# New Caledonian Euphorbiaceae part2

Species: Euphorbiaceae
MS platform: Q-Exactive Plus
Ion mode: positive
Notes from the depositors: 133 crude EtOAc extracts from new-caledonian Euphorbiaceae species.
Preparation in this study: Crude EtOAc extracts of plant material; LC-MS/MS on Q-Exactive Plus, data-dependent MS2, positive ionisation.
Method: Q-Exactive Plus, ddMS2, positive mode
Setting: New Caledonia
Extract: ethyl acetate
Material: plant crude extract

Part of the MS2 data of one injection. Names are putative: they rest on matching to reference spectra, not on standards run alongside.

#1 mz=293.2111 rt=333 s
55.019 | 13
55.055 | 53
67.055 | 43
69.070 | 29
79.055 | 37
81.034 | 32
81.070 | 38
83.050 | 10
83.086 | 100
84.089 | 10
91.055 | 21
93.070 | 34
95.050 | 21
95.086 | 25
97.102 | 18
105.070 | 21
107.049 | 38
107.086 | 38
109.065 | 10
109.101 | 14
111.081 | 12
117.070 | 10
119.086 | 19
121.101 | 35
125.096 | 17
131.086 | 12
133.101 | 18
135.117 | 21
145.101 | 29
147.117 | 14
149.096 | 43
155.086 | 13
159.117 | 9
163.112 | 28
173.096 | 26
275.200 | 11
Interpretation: FA 18:3;O2, C18H30O4, [M+H-H2O]+ (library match).
Assigned peaks: m/z 55.019 C3H3O+; m/z 55.055 C4H7+; m/z 67.055 C5H7+; m/z 69.070 C5H9+; m/z 79.055 C6H7+; m/z 81.070 C6H9+; m/z 83.050 C5H7O+; m/z 83.086 C6H11+; m/z 91.055 C7H7+; m/z 93.070 C7H9+; m/z 95.050 C6H7O+ loss of C12H22O2; m/z 95.086 C7H11+ loss of C11H18O3; m/z 97.102 C7H13+ loss of C11H16O3; m/z 105.070 C8H9+ loss of C10H20O3; m/z 107.049 C7H7O+ loss of C11H22O2; m/z 107.086 C8H11+ loss of C10H18O3; m/z 109.065 C7H9O+ loss of C11H20O2; m/z 109.101 C8H13+ loss of C10H16O3; m/z 117.070 C9H9+ loss of C9H20O3; m/z 119.086 C9H11+ loss of C9H18O3; m/z 125.096 C8H13O+ loss of C10H16O2; m/z 131.086 C10H11+ loss of C8H18O3; m/z 133.101 C10H13+ loss of C8H16O3; m/z 135.117 C10H15+ loss of C8H14O3; m/z 145.101 C11H13+ loss of C7H16O3; m/z 147.117 C11H15+ loss of C7H14O3; m/z 149.096 C10H13O+ loss of C8H16O2; m/z 159.117 C12H15+ loss of C6H14O3; m/z 163.112 C11H15O+ loss of C7H14O2; m/z 275.200 C18H27O2+ loss of H2O

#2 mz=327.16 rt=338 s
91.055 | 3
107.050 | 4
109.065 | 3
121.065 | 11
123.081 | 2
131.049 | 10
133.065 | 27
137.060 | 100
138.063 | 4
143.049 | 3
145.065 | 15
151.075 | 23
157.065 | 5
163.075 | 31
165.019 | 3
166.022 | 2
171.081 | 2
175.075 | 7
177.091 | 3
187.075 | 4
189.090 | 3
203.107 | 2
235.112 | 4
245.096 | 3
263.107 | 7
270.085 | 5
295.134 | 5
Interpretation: Level 2: Secoisolariciresinol | C20H26O6 | [M+H-2H2O]+ | COc1cc(CC(CO)C(CO)Cc2ccc(O)c(OC)c2)ccc1O.
Assigned peaks: m/z 91.055 C7H7+ benzyl/tropylium; m/z 107.050 C7H7O+ hydroxybenzyl; m/z 109.065 C7H9O+; m/z 121.065 C8H9O+; m/z 123.081 C8H11O+; m/z 131.049 C9H7O+ loss of C11H16O3; m/z 133.065 C9H9O+ loss of C11H14O3; m/z 137.060 C8H9O2+ (*Cc1ccc(O)c(OC)c1); m/z 143.049 C10H7O+ loss of C10H16O3; m/z 145.065 C10H9O+ loss of C10H14O3; m/z 151.075 C9H11O2+ loss of C11H12O2; m/z 157.065 C11H9O+ loss of C9H14O3; m/z 163.075 C10H11O2+ loss of C10H12O2; m/z 171.081 C12H11O+ loss of C8H12O3; m/z 175.075 C11H11O2+ loss of C9H12O2; m/z 177.091 C11H13O2+ loss of C9H10O2; m/z 187.075 C12H11O2+ loss of C8H12O2; m/z 203.107 C13H15O2+ loss of C7H8O2; m/z 235.112 C17H15O+ loss of C3H8O3; m/z 245.096 C18H13O+ loss of C2H10O3; m/z 263.107 C18H15O2+ loss of C2H8O2; m/z 295.134 C19H19O3+ loss of CH4O

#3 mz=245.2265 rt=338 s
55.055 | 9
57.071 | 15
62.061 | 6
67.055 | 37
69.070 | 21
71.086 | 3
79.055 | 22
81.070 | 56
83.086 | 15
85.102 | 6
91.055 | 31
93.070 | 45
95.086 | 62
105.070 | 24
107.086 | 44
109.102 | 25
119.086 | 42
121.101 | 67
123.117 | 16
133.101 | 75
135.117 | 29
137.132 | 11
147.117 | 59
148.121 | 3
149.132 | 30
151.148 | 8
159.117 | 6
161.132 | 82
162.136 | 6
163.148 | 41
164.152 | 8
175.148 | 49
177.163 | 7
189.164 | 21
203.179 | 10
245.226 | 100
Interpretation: Unassigned.

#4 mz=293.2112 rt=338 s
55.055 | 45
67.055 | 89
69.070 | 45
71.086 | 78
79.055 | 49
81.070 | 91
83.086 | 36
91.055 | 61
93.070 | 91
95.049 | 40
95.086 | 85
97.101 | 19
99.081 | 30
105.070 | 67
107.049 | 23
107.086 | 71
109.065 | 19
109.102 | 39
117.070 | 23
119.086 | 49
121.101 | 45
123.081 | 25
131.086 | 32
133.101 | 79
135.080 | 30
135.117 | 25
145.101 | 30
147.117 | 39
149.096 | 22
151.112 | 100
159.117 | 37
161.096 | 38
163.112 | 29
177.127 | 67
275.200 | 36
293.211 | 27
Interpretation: Lipid FA 18:3;O2 (C18H30O4, [M+H-H2O]+), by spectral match.
Assigned peaks: m/z 55.055 C4H7+; m/z 67.055 C5H7+; m/z 69.070 C5H9+; m/z 79.055 C6H7+; m/z 81.070 C6H9+; m/z 83.086 C6H11+; m/z 91.055 C7H7+; m/z 93.070 C7H9+; m/z 95.049 C6H7O+ loss of C12H22O2; m/z 95.086 C7H11+ loss of C11H18O3; m/z 97.101 C7H13+ loss of C11H16O3; m/z 105.070 C8H9+ loss of C10H20O3; m/z 107.049 C7H7O+ loss of C11H22O2; m/z 107.086 C8H11+ loss of C10H18O3; m/z 109.065 C7H9O+ loss of C11H20O2; m/z 109.102 C8H13+ loss of C10H16O3; m/z 117.070 C9H9+ loss of C9H20O3; m/z 119.086 C9H11+ loss of C9H18O3; m/z 123.081 C8H11O+ loss of C10H18O2; m/z 131.086 C10H11+ loss of C8H18O3; m/z 133.101 C10H13+ loss of C8H16O3; m/z 135.080 C9H11O+ loss of C9H18O2; m/z 135.117 C10H15+ loss of C8H14O3; m/z 145.101 C11H13+ loss of C7H16O3; m/z 147.117 C11H15+ loss of C7H14O3; m/z 149.096 C10H13O+ loss of C8H16O2; m/z 151.112 C10H15O+ loss of C8H14O2; m/z 159.117 C12H15+ loss of C6H14O3; m/z 163.112 C11H15O+ loss of C7H14O2; m/z 177.127 C12H17O+ loss of C6H12O2; m/z 293.211 C18H29O3+ precursor

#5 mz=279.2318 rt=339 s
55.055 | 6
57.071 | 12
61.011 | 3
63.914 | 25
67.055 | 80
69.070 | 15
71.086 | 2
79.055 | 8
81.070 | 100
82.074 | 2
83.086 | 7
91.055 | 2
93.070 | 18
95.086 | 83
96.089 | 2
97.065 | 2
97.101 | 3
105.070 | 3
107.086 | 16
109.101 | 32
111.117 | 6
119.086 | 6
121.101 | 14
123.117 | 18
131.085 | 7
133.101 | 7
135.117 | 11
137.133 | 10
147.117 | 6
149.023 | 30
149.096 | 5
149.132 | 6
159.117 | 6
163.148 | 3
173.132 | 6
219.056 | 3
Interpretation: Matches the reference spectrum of FA 18:2;O: C18H32O3, ion [M+H-H2O]+.
Assigned peaks: m/z 55.055 C4H7+; m/z 57.071 C4H9+; m/z 67.055 C5H7+; m/z 69.070 C5H9+; m/z 71.086 C5H11+; m/z 79.055 C6H7+; m/z 81.070 C6H9+ loss of C12H22O2; m/z 83.086 C6H11+ loss of C12H20O2; m/z 91.055 C7H7+ loss of C11H24O2; m/z 93.070 C7H9+ loss of C11H22O2; m/z 95.086 C7H11+ loss of C11H20O2; m/z 97.065 C6H9O+ loss of C12H22O; m/z 97.101 C7H13+ loss of C11H18O2; m/z 105.070 C8H9+ loss of C10H22O2; m/z 107.086 C8H11+ loss of C10H20O2; m/z 109.101 C8H13+ loss of C10H18O2; m/z 119.086 C9H11+ loss of C9H20O2; m/z 123.117 C9H15+ loss of C9H16O2; m/z 131.085 C10H11+ loss of C8H20O2; m/z 133.101 C10H13+ loss of C8H18O2; m/z 135.117 C10H15+ loss of C8H16O2; m/z 137.133 C10H17+ loss of C8H14O2; m/z 147.117 C11H15+ loss of C7H16O2; m/z 149.096 C10H13O+ loss of C8H18O; m/z 149.132 C11H17+ loss of C7H14O2; m/z 163.148 C12H19+ loss of C6H12O2

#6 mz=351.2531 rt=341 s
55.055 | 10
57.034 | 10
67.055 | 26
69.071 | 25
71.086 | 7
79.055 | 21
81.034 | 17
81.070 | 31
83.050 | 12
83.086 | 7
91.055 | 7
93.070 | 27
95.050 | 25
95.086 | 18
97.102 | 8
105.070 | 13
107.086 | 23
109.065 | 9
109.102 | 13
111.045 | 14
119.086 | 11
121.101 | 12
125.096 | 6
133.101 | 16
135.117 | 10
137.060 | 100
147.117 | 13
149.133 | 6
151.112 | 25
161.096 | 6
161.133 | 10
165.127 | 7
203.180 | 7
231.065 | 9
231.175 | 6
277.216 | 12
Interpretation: Tentative: 10-Gingerol (C21H34O4, [M+H]+), CCCCCCCCCC(O)CC(=O)CCc1ccc(O)c(OC)c1, or a close isomer. Chain, branch and double-bond positions are not determined.
Assigned peaks: m/z 55.055 C4H7+; m/z 57.034 C3H5O+; m/z 67.055 C5H7+; m/z 69.071 C5H9+; m/z 71.086 C5H11+; m/z 79.055 C6H7+; m/z 81.070 C6H9+; m/z 83.050 C5H7O+; m/z 83.086 C6H11+; m/z 91.055 C7H7+; m/z 93.070 C7H9+; m/z 95.086 C7H11+; m/z 97.102 C7H13+; m/z 105.070 C8H9+; m/z 107.086 C8H11+; m/z 109.102 C8H13+; m/z 119.086 C9H11+; m/z 133.101 C10H13+; m/z 135.117 C10H15+; m/z 137.060 C8H9O2+; m/z 147.117 C11H15+; m/z 149.133 C11H17+

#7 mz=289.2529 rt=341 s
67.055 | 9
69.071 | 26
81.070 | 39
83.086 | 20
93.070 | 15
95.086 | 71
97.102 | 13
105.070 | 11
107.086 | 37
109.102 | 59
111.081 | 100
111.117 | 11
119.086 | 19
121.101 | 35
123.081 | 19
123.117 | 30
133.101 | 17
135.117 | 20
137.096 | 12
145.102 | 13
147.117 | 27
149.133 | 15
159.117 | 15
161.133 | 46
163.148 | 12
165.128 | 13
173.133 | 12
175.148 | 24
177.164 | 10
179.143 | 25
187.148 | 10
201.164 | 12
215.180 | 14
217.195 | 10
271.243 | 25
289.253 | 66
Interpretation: Not annotated.

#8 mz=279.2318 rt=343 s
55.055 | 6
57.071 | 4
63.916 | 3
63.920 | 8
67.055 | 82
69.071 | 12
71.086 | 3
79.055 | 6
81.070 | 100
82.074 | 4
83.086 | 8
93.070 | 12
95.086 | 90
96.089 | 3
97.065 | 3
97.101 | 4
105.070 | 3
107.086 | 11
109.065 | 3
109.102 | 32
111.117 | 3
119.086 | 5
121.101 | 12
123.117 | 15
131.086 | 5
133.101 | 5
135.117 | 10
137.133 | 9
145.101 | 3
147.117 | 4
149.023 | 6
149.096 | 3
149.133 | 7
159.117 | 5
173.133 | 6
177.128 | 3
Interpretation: Lipid FA 18:2;O (C18H32O3, [M+H-H2O]+), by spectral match.
Assigned peaks: m/z 55.055 C4H7+; m/z 57.071 C4H9+; m/z 67.055 C5H7+; m/z 69.071 C5H9+; m/z 71.086 C5H11+; m/z 79.055 C6H7+; m/z 81.070 C6H9+ loss of C12H22O2; m/z 83.086 C6H11+ loss of C12H20O2; m/z 93.070 C7H9+ loss of C11H22O2; m/z 95.086 C7H11+ loss of C11H20O2; m/z 97.065 C6H9O+ loss of C12H22O; m/z 97.101 C7H13+ loss of C11H18O2; m/z 105.070 C8H9+ loss of C10H22O2; m/z 107.086 C8H11+ loss of C10H20O2; m/z 109.102 C8H13+ loss of C10H18O2; m/z 119.086 C9H11+ loss of C9H20O2; m/z 123.117 C9H15+ loss of C9H16O2; m/z 131.086 C10H11+ loss of C8H20O2; m/z 133.101 C10H13+ loss of C8H18O2; m/z 135.117 C10H15+ loss of C8H16O2; m/z 137.133 C10H17+ loss of C8H14O2; m/z 145.101 C11H13+ loss of C7H18O2; m/z 147.117 C11H15+ loss of C7H16O2; m/z 149.096 C10H13O+ loss of C8H18O; m/z 149.133 C11H17+ loss of C7H14O2; m/z 177.128 C12H17O+ loss of C6H14O

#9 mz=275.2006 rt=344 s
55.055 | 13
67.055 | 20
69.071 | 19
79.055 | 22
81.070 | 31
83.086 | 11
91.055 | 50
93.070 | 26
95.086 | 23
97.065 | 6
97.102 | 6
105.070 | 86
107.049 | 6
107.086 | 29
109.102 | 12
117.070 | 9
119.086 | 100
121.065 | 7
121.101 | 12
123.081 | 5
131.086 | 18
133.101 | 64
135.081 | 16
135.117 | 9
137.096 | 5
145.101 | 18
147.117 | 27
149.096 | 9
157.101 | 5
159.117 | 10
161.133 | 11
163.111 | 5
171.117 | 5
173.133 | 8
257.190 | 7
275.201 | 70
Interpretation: [M+H-H2O]+ of FA 18:4;O, C18H28O3; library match, given at the level the spectrum supports.
Assigned peaks: m/z 55.055 C4H7+; m/z 67.055 C5H7+; m/z 69.071 C5H9+; m/z 79.055 C6H7+ loss of C12H20O2; m/z 81.070 C6H9+ loss of C12H18O2; m/z 83.086 C6H11+ loss of C12H16O2; m/z 91.055 C7H7+ loss of C11H20O2; m/z 93.070 C7H9+ loss of C11H18O2; m/z 95.086 C7H11+ loss of C11H16O2; m/z 97.065 C6H9O+ loss of C12H18O; m/z 97.102 C7H13+ loss of C11H14O2; m/z 105.070 C8H9+ loss of C10H18O2; m/z 107.049 C7H7O+ loss of C11H20O; m/z 107.086 C8H11+ loss of C10H16O2; m/z 109.102 C8H13+ loss of C10H14O2; m/z 117.070 C9H9+ loss of C9H18O2; m/z 119.086 C9H11+ loss of C9H16O2; m/z 121.065 C8H9O+ loss of C10H18O; m/z 123.081 C8H11O+ loss of C10H16O; m/z 131.086 C10H11+ loss of C8H16O2; m/z 133.101 C10H13+ loss of C8H14O2; m/z 135.081 C9H11O+ loss of C9H16O; m/z 135.117 C10H15+ loss of C8H12O2; m/z 137.096 C9H13O+ loss of C9H14O; m/z 145.101 C11H13+ loss of C7H14O2; m/z 147.117 C11H15+ loss of C7H12O2; m/z 149.096 C10H13O+ loss of C8H14O; m/z 157.101 C12H13+ loss of C6H14O2; m/z 159.117 C12H15+ loss of C6H12O2; m/z 161.133 C12H17+ loss of C6H10O2; m/z 163.111 C11H15O+ loss of C7H12O; m/z 171.117 C13H15+ loss of C5H12O2; m/z 173.133 C13H17+ loss of C5H10O2; m/z 257.190 C18H25O+ loss of H2O; m/z 275.201 C18H27O2+ precursor

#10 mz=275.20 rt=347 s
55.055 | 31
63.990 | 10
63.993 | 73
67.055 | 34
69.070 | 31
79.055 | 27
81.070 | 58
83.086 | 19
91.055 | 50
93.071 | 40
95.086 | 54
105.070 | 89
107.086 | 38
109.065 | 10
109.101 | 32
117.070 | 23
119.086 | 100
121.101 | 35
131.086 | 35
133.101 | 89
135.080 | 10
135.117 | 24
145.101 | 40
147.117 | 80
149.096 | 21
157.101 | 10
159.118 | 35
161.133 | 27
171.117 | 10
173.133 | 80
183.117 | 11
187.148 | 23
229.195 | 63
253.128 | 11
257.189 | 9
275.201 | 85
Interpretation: C18H28O3, seen as [M+H-H2O]+: FA 18:4;O.
Assigned peaks: m/z 55.055 C4H7+; m/z 67.055 C5H7+; m/z 69.070 C5H9+; m/z 79.055 C6H7+ loss of C12H20O2; m/z 81.070 C6H9+ loss of C12H18O2; m/z 83.086 C6H11+ loss of C12H16O2; m/z 91.055 C7H7+ loss of C11H20O2; m/z 93.071 C7H9+ loss of C11H18O2; m/z 95.086 C7H11+ loss of C11H16O2; m/z 105.070 C8H9+ loss of C10H18O2; m/z 107.086 C8H11+ loss of C10H16O2; m/z 109.065 C7H9O+ loss of C11H18O; m/z 109.101 C8H13+ loss of C10H14O2; m/z 117.070 C9H9+ loss of C9H18O2; m/z 119.086 C9H11+ loss of C9H16O2; m/z 131.086 C10H11+ loss of C8H16O2; m/z 133.101 C10H13+ loss of C8H14O2; m/z 135.080 C9H11O+ loss of C9H16O; m/z 135.117 C10H15+ loss of C8H12O2; m/z 145.101 C11H13+ loss of C7H14O2; m/z 147.117 C11H15+ loss of C7H12O2; m/z 149.096 C10H13O+ loss of C8H14O; m/z 157.101 C12H13+ loss of C6H14O2; m/z 159.118 C12H15+ loss of C6H12O2; m/z 161.133 C12H17+ loss of C6H10O2; m/z 171.117 C13H15+ loss of C5H12O2; m/z 173.133 C13H17+ loss of C5H10O2; m/z 229.195 C17H25+ loss of CH2O2; m/z 275.201 C18H27O2+ precursor

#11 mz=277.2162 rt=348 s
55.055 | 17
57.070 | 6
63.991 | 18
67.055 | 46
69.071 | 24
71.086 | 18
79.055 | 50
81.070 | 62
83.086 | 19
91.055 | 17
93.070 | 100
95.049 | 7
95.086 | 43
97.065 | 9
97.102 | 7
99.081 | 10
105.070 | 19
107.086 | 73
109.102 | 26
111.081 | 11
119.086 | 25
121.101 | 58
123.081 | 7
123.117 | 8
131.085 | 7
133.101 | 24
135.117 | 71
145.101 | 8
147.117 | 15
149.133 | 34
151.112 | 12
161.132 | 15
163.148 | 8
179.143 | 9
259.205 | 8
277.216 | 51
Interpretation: FA 18:4, C18H28O2, [M+H]+ (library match).
Assigned peaks: m/z 55.055 C4H7+; m/z 57.070 C4H9+; m/z 67.055 C5H7+; m/z 69.071 C5H9+; m/z 71.086 C5H11+; m/z 79.055 C6H7+ loss of C12H22O2; m/z 81.070 C6H9+ loss of C12H20O2; m/z 83.086 C6H11+ loss of C12H18O2; m/z 91.055 C7H7+ loss of C11H22O2; m/z 93.070 C7H9+ loss of C11H20O2; m/z 95.049 C6H7O+ loss of C12H22O; m/z 95.086 C7H11+ loss of C11H18O2; m/z 97.065 C6H9O+ loss of C12H20O; m/z 97.102 C7H13+ loss of C11H16O2; m/z 99.081 C6H11O+ loss of C12H18O; m/z 105.070 C8H9+ loss of C10H20O2; m/z 107.086 C8H11+ loss of C10H18O2; m/z 109.102 C8H13+ loss of C10H16O2; m/z 111.081 C7H11O+ loss of C11H18O; m/z 119.086 C9H11+ loss of C9H18O2; m/z 123.081 C8H11O+ loss of C10H18O; m/z 123.117 C9H15+ loss of C9H14O2; m/z 131.085 C10H11+ loss of C8H18O2; m/z 133.101 C10H13+ loss of C8H16O2; m/z 135.117 C10H15+ loss of C8H14O2; m/z 145.101 C11H13+ loss of C7H16O2; m/z 147.117 C11H15+ loss of C7H14O2; m/z 149.133 C11H17+ loss of C7H12O2; m/z 151.112 C10H15O+ loss of C8H14O; m/z 161.132 C12H17+ loss of C6H12O2; m/z 163.148 C12H19+ loss of C6H10O2; m/z 259.205 C18H27O+ loss of H2O; m/z 277.216 C18H29O2+ precursor

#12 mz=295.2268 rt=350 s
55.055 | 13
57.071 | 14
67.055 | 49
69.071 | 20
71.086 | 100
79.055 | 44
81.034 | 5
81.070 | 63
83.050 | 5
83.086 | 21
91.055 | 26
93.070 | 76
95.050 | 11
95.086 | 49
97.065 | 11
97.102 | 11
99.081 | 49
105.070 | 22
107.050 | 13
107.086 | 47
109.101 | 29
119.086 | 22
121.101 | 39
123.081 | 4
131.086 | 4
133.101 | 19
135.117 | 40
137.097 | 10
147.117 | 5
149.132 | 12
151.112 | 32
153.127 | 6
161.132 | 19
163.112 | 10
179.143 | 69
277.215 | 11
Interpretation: FA 18:3;O, C18H30O3, [M+H]+ (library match).
Assigned peaks: m/z 55.055 C4H7+; m/z 57.071 C4H9+; m/z 67.055 C5H7+; m/z 69.071 C5H9+; m/z 71.086 C5H11+; m/z 79.055 C6H7+; m/z 81.034 C5H5O+; m/z 81.070 C6H9+; m/z 83.050 C5H7O+; m/z 83.086 C6H11+; m/z 91.055 C7H7+; m/z 93.070 C7H9+; m/z 95.050 C6H7O+; m/z 95.086 C7H11+; m/z 97.065 C6H9O+ loss of C12H22O2; m/z 97.102 C7H13+ loss of C11H18O3; m/z 99.081 C6H11O+ loss of C12H20O2; m/z 105.070 C8H9+ loss of C10H22O3; m/z 107.050 C7H7O+ loss of C11H24O2; m/z 107.086 C8H11+ loss of C10H20O3; m/z 109.101 C8H13+ loss of C10H18O3; m/z 119.086 C9H11+ loss of C9H20O3; m/z 123.081 C8H11O+ loss of C10H20O2; m/z 131.086 C10H11+ loss of C8H20O3; m/z 133.101 C10H13+ loss of C8H18O3; m/z 135.117 C10H15+ loss of C8H16O3; m/z 137.097 C9H13O+ loss of C9H18O2; m/z 147.117 C11H15+ loss of C7H16O3; m/z 149.132 C11H17+ loss of C7H14O3; m/z 151.112 C10H15O+ loss of C8H16O2; m/z 153.127 C10H17O+ loss of C8H14O2; m/z 161.132 C12H17+ loss of C6H14O3; m/z 163.112 C11H15O+ loss of C7H16O2; m/z 179.143 C12H19O+ loss of C6H12O2

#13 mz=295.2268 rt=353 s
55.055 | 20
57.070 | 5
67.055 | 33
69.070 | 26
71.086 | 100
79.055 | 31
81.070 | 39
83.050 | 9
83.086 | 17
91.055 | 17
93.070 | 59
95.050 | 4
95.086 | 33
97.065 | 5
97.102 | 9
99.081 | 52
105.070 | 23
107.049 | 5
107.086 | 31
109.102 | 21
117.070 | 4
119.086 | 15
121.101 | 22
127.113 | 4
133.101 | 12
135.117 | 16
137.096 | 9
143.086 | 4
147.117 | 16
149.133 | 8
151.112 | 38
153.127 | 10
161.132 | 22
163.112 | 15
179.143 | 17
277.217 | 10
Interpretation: C18H30O3, seen as [M+H]+: FA 18:3;O.
Assigned peaks: m/z 55.055 C4H7+; m/z 57.070 C4H9+; m/z 67.055 C5H7+; m/z 69.070 C5H9+; m/z 71.086 C5H11+; m/z 79.055 C6H7+; m/z 81.070 C6H9+; m/z 83.050 C5H7O+; m/z 83.086 C6H11+; m/z 91.055 C7H7+; m/z 93.070 C7H9+; m/z 95.050 C6H7O+; m/z 95.086 C7H11+; m/z 97.065 C6H9O+ loss of C12H22O2; m/z 97.102 C7H13+ loss of C11H18O3; m/z 99.081 C6H11O+ loss of C12H20O2; m/z 105.070 C8H9+ loss of C10H22O3; m/z 107.049 C7H7O+ loss of C11H24O2; m/z 107.086 C8H11+ loss of C10H20O3; m/z 109.102 C8H13+ loss of C10H18O3; m/z 117.070 C9H9+ loss of C9H22O3; m/z 119.086 C9H11+ loss of C9H20O3; m/z 127.113 C8H15O+ loss of C10H16O2; m/z 133.101 C10H13+ loss of C8H18O3; m/z 135.117 C10H15+ loss of C8H16O3; m/z 137.096 C9H13O+ loss of C9H18O2; m/z 147.117 C11H15+ loss of C7H16O3; m/z 149.133 C11H17+ loss of C7H14O3; m/z 151.112 C10H15O+ loss of C8H16O2; m/z 153.127 C10H17O+ loss of C8H14O2; m/z 161.132 C12H17+ loss of C6H14O3; m/z 163.112 C11H15O+ loss of C7H16O2; m/z 179.143 C12H19O+ loss of C6H12O2; m/z 277.217 C18H29O2+ loss of H2O

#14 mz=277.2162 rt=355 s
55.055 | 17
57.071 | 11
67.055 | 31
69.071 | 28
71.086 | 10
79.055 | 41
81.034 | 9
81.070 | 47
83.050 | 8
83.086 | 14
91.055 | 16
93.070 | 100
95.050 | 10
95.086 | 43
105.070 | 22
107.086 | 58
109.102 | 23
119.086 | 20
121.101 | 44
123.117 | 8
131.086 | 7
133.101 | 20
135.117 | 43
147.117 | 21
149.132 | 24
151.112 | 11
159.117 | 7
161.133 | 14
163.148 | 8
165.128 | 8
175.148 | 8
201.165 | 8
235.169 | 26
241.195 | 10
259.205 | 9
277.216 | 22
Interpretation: FA 18:4, C18H28O2, [M+H]+ (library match).
Assigned peaks: m/z 55.055 C4H7+; m/z 57.071 C4H9+; m/z 67.055 C5H7+; m/z 69.071 C5H9+; m/z 71.086 C5H11+; m/z 79.055 C6H7+ loss of C12H22O2; m/z 81.034 C5H5O+ loss of C13H24O; m/z 81.070 C6H9+ loss of C12H20O2; m/z 83.050 C5H7O+ loss of C13H22O; m/z 83.086 C6H11+ loss of C12H18O2; m/z 91.055 C7H7+ loss of C11H22O2; m/z 93.070 C7H9+ loss of C11H20O2; m/z 95.050 C6H7O+ loss of C12H22O; m/z 95.086 C7H11+ loss of C11H18O2; m/z 105.070 C8H9+ loss of C10H20O2; m/z 107.086 C8H11+ loss of C10H18O2; m/z 109.102 C8H13+ loss of C10H16O2; m/z 119.086 C9H11+ loss of C9H18O2; m/z 123.117 C9H15+ loss of C9H14O2; m/z 131.086 C10H11+ loss of C8H18O2; m/z 133.101 C10H13+ loss of C8H16O2; m/z 135.117 C10H15+ loss of C8H14O2; m/z 147.117 C11H15+ loss of C7H14O2; m/z 149.132 C11H17+ loss of C7H12O2; m/z 151.112 C10H15O+ loss of C8H14O; m/z 161.133 C12H17+ loss of C6H12O2; m/z 163.148 C12H19+ loss of C6H10O2; m/z 165.128 C11H17O+ loss of C7H12O; m/z 175.148 C13H19+ loss of C5H10O2; m/z 259.205 C18H27O+ loss of H2O; m/z 277.216 C18H29O2+ precursor

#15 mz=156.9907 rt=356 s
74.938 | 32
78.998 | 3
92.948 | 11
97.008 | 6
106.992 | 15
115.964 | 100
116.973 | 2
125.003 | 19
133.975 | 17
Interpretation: Not annotated.

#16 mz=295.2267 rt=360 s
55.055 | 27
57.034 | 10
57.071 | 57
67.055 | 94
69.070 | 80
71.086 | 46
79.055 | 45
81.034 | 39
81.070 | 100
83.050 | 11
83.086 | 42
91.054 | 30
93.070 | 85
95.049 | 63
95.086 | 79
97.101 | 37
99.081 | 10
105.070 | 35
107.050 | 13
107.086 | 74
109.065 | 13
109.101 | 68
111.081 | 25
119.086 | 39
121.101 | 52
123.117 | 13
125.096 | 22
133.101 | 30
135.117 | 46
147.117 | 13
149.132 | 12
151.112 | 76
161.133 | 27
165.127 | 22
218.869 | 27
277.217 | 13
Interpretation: Lipid FA 18:3;O (C18H30O3, [M+H]+), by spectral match. Only the carbons, unsaturation and extra oxygens of the chain are known.
Assigned peaks: m/z 55.055 C4H7+; m/z 57.034 C3H5O+; m/z 57.071 C4H9+; m/z 67.055 C5H7+; m/z 69.070 C5H9+; m/z 71.086 C5H11+; m/z 79.055 C6H7+; m/z 81.034 C5H5O+; m/z 81.070 C6H9+; m/z 83.050 C5H7O+; m/z 83.086 C6H11+; m/z 91.054 C7H7+; m/z 93.070 C7H9+; m/z 95.049 C6H7O+; m/z 95.086 C7H11+; m/z 97.101 C7H13+ loss of C11H18O3; m/z 99.081 C6H11O+ loss of C12H20O2; m/z 105.070 C8H9+ loss of C10H22O3; m/z 107.050 C7H7O+ loss of C11H24O2; m/z 107.086 C8H11+ loss of C10H20O3; m/z 109.101 C8H13+ loss of C10H18O3; m/z 119.086 C9H11+ loss of C9H20O3; m/z 123.117 C9H15+ loss of C9H16O3; m/z 125.096 C8H13O+ loss of C10H18O2; m/z 133.101 C10H13+ loss of C8H18O3; m/z 135.117 C10H15+ loss of C8H16O3; m/z 147.117 C11H15+ loss of C7H16O3; m/z 149.132 C11H17+ loss of C7H14O3; m/z 151.112 C10H15O+ loss of C8H16O2; m/z 161.133 C12H17+ loss of C6H14O3; m/z 165.127 C11H17O+ loss of C7H14O2; m/z 277.217 C18H29O2+ loss of H2O

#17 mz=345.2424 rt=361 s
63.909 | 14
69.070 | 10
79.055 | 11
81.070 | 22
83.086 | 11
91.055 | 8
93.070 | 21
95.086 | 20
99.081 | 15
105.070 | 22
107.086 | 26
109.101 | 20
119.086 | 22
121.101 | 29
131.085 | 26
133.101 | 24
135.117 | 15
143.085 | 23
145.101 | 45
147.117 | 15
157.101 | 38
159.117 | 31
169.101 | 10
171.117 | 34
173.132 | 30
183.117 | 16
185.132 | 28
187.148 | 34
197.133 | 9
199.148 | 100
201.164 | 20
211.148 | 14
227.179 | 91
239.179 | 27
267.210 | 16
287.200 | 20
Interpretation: No confident match or formula.

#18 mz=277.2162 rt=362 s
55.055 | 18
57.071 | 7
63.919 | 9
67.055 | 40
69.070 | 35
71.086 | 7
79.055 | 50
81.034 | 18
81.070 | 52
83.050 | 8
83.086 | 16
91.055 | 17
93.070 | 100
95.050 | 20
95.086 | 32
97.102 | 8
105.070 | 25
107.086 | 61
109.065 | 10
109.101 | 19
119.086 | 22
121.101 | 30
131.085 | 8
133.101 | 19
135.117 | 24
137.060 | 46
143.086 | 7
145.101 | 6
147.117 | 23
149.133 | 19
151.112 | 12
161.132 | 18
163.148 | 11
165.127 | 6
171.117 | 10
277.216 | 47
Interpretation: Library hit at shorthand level: FA 18:4 | C18H28O2 | [M+H]+.
Assigned peaks: m/z 55.055 C4H7+; m/z 57.071 C4H9+; m/z 67.055 C5H7+; m/z 69.070 C5H9+; m/z 71.086 C5H11+; m/z 79.055 C6H7+ loss of C12H22O2; m/z 81.034 C5H5O+ loss of C13H24O; m/z 81.070 C6H9+ loss of C12H20O2; m/z 83.050 C5H7O+ loss of C13H22O; m/z 83.086 C6H11+ loss of C12H18O2; m/z 91.055 C7H7+ loss of C11H22O2; m/z 93.070 C7H9+ loss of C11H20O2; m/z 95.050 C6H7O+ loss of C12H22O; m/z 95.086 C7H11+ loss of C11H18O2; m/z 97.102 C7H13+ loss of C11H16O2; m/z 105.070 C8H9+ loss of C10H20O2; m/z 107.086 C8H11+ loss of C10H18O2; m/z 109.065 C7H9O+ loss of C11H20O; m/z 109.101 C8H13+ loss of C10H16O2; m/z 119.086 C9H11+ loss of C9H18O2; m/z 131.085 C10H11+ loss of C8H18O2; m/z 133.101 C10H13+ loss of C8H16O2; m/z 135.117 C10H15+ loss of C8H14O2; m/z 143.086 C11H11+ loss of C7H18O2; m/z 145.101 C11H13+ loss of C7H16O2; m/z 147.117 C11H15+ loss of C7H14O2; m/z 149.133 C11H17+ loss of C7H12O2; m/z 151.112 C10H15O+ loss of C8H14O; m/z 161.132 C12H17+ loss of C6H12O2; m/z 163.148 C12H19+ loss of C6H10O2; m/z 165.127 C11H17O+ loss of C7H12O; m/z 277.216 C18H29O2+ precursor
